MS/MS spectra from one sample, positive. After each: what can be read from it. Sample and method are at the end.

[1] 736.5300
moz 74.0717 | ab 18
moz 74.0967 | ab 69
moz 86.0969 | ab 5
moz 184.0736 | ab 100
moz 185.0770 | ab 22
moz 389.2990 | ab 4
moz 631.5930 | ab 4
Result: [M+H]+ of PC O-34:6, C42H74NO7P (rule-based lipid annotation). Eluted at 632 s.
Peaks:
184.0736 C5H15NO4P+
86.0969 C5H12N+
74.0967 C4H12N+

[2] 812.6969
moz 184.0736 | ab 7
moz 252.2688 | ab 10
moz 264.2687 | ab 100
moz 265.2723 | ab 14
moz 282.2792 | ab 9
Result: HexCer 18:1;O2/24:0, C48H93NO8, [M+H]+; hexosylceramide by its class-specific fragments. Eluted at 603 s.
Peaks:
282.2792 C18H36NO+
264.2687 C18H34N+
252.2688 C17H34N+

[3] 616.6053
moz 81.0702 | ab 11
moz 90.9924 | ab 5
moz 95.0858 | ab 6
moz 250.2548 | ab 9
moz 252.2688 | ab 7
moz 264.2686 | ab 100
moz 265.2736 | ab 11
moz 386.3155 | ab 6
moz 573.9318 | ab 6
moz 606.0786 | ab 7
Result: ceramide; Cer 18:1;O2/23:1; C41H79NO3; [M+H-H2O]+. Eluted at 601 s.
Peaks:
264.2686 C18H34N+
252.2688 C17H34N+
95.0858 C7H11+
81.0702 C6H9+

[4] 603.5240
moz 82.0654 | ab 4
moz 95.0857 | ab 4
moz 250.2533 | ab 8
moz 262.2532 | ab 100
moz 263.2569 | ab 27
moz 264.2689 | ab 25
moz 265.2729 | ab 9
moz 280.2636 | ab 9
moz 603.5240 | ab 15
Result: No confident match or formula. Eluted at 577 s.

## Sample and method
Organism: Mus musculus
Acquired on: Q Exactive
Preparation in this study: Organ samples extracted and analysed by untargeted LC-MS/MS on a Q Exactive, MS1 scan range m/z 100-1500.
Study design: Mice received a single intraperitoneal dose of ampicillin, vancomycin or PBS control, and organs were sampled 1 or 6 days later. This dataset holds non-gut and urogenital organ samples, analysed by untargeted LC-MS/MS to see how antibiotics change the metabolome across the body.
Sample: material: heart; sex: female
Data set: ABX 3D Mouse Plates 22-28
Keywords: 3DMouse
MassIVE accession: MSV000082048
